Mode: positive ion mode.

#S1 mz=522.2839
vs, >60%: [148.0042 [C2H7NNaO3S+]]
s, 25-60%: [486.2652]
m, 5-25%: [126.0480	166.0168 [C4H8NO4S+]	221.0444	246.8754	290.9095	292.0638	324.8913	337.1230	339.2556	341.0282	358.8448	360.2711	362.2554 [C18H36NO6+]	397.2755	398.2740 [C22H40NO3S+]	487.2659	488.2693	504.2684	505.2818 [C26H44NNaO5S+•]	520.2490]
ID: The ion is C26H45NNaO6S+. Likely class: Steroids and steroid derivatives. Confidence 0.98. Elutes at 4.7 min.
Ranked candidates for C26H45NO6S [M+Na]+: Taurodeoxycholic acid, CC(CCC(=O)NCCS(=O)(=O)O)C1CCC2C3CCC4CC(O)CCC4(C)C3CC(O)C12C (0.11); Taurochenodeoxycholic acid, CC(CCC(=O)NCCS(=O)(=O)O)C1CCC2C3C(O)CC4CC(O)CCC4(C)C3CCC12C (0.05); other (0.84)

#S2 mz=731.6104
vs, >60%: [184.0740 [C5H15NO4P+]]
m, 5-25%: [90.9817	125.0024	130.0771	185.0802	210.0465	268.1210	283.9200	304.9124	338.8856	358.8691	392.8875	422.9063	496.2155	539.6939	551.5138 [C34H67N2O3+]	558.0326	586.4554	604.9597	663.4177	675.2038	677.1689]
ID: sphingomyelin; SM 36:1;O2; C41H83N2O6P; [M+H]+. Sum composition; the individual chains are not resolved. Elutes at 5.8 min.

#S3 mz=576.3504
vs, >60%: [183.1494 [C10H19N2O+]	211.1456	223.1571 [C13H21NO2+•]	251.1510 [C12H19N4O2+]]
s, 25-60%: [86.0973 [C5H12N+]	110.0727	155.0813 [C7H11N2O2+]	326.2069]
m, 5-25%: [84.0449 [C4H6NO+]	84.0817 [C5H10N+]	86.0625	102.0578	116.0738	171.0762 [C7H11N2O3+]	171.1119 [C8H15N2O2+]	178.1353 [C12H18O+•]	212.1483	224.1594	226.1199	229.1539 [C11H21N2O3+]	252.1586 [C14H22NO3+]	461.2839]
ID: C28H46N7O6+; most likely C28H45N7O6 as [M+H]+. No structure assigned. Confidence 0.95. Elutes at 2.5 min.
Ranked candidates for C28H45N7O6 [M+H]+: CC(C)CC(NC(=O)C1CCCN1C(=O)C(CC(C)C)NC(=O)C(N)Cc1cnc[nH]1)C(=O)N1CCCC1C(=O)O (0.05); CCC(C)C(NC(=O)C1CCCN1C(=O)C(NC(=O)C(N)Cc1cnc[nH]1)C(C)CC)C(=O)N1CCCC1C(=O)O (in silico) (0.04); CC(C)CC(N)C(=O)NC(Cc1cnc[nH]1)C(=O)N1CCCC1C(=O)NC(CC(C)C)C(=O)N1CCCC1C(=O)O (in silico) (0.03); other (0.88)

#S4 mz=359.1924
vs, >60%: [189.0889 [C10H11N3O+•]]
s, 25-60%: [86.0608 [C4H8NO+]]
m, 5-25%: [86.0976	143.1183 [C7H15N2O+]	183.1490 [C10H19N2O+]]
w, <5%: [84.0443	87.1001	88.0400	114.0568	129.1027 [C6H13N2O+]	141.1011	171.0773	190.0876]
ID: C15H27N4O6+; most likely C15H26N4O6 as [M+H]+. No structure assigned. Confidence 0.96. Elutes at 1.3 min.
Ranked candidates for C15H26N4O6 [M+H]+: CC(C)CC(NC(=O)CN)C(=O)N1CC(O)CC1C(=O)NCC(=O)O (in silico) (0.10); CCC(C)C(NC(=O)CN)C(=O)N1CC(O)CC1C(=O)NCC(=O)O (in silico) (0.04); other (0.86)

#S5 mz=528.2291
vs, >60%: [246.1346 [C11H20NO5+]]
s, 25-60%: [200.1286 [C10H18NO3+]]
m, 5-25%: [97.0289 [C5H5O2+]	115.0400	190.0719 [C7H12NO5+]	218.1424	228.1236 [C11H18NO4+]	247.1396]
w, <5%: [85.0301	88.0405	128.1137	131.0584	132.1048	133.0510	152.0580	155.0855 [C12H11+]	171.0762	182.1173 [C10H16NO2+]	201.1299	210.1103	332.1706	510.2192]
ID: The ion is C21H38NO14+. Confidence 0.97. Elutes at 0.9 min.

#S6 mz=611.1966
vs, >60%: [303.0869 [C16H15O6+]]
m, 5-25%: [85.0301	129.0566	153.0199	177.0552 [C10H9O3+]	179.0320	195.0301	263.0585	301.0718 [C16H13O6+]	304.0897]
w, <5%: [86.0984	120.0818	151.0755 [C9H11O2+]	219.0317	219.1524	227.1038	245.0457 [C13H9O5+]	281.0656 [C13H13O7+]	302.0753	305.0941	345.0974 [C18H17O7+]	369.0969 [C20H17O7+]]
ID: [M+H]+ of Hesperidin (C28H34O15); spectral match. COc1ccc(C2CC(=O)c3c(O)cc(OC4OC(COC5OC(C)C(O)C(O)C5O)C(O)C(O)C4O)cc3O2)cc1O The isomer Neohesperidin (COc1ccc(C2CC(=O)c3c(O)cc(OC4OC(CO)C(O)C(O)C4OC4OC(C)C(O)C(O)C4O)cc3O2)cc1O) fits about as well. Elutes at 2.8 min.

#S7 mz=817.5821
vs, >60%: [355.2641 [C24H35O2+]]
s, 25-60%: [356.2674	373.2748 [C24H37O3+]]
m, 5-25%: [374.2768]
w, <5%: [319.2441	337.2530 [C24H33O+]	357.2692]
ID: The ion is C48H81O10+. Confidence 1.00. Elutes at 4.8 min.
Ranked candidates for C24H40O5 [2M+H]+: cholic acid, CC(CCC(=O)O)C1CCC2C3C(O)CC4CC(O)CCC4(C)C3CC(O)C12C (0.30); other (0.70)

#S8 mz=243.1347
vs, >60%: [84.0452 [C4H6NO+]	86.0971 [C5H12N+]]
s, 25-60%: [103.0560]
m, 5-25%: [79.0552 [C6H7+]	83.0663	84.0816 [C5H10N+]	85.0488	87.1181	90.9515	91.0544 [C7H7+]	95.0603 [C5H7N2+]	96.0478	105.0693 [C8H9+]	120.0816 [C8H10N+]	129.1032	131.0517	132.1025 [C6H14NO2+]	133.0033	144.1034	146.9927	167.1560	209.1013]
ID: The ion is C11H19N2O4+. Likely class: Carboxylic acids and derivatives. Confidence 1.00. Elutes at 2.5 min.

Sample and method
Acquired on: maXis
Preparation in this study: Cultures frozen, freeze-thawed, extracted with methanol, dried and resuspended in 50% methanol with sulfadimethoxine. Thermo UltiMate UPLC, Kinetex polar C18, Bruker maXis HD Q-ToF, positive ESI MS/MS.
Medium: fecal culture medium with bile salts
Time: 72 h anaerobic incubation
Run type: medium control
Method: polar C18 reverse phase, positive ESI, maXis Q-ToF
Extract: methanol
Strain: Clostridium cadaveris CC88A
Project: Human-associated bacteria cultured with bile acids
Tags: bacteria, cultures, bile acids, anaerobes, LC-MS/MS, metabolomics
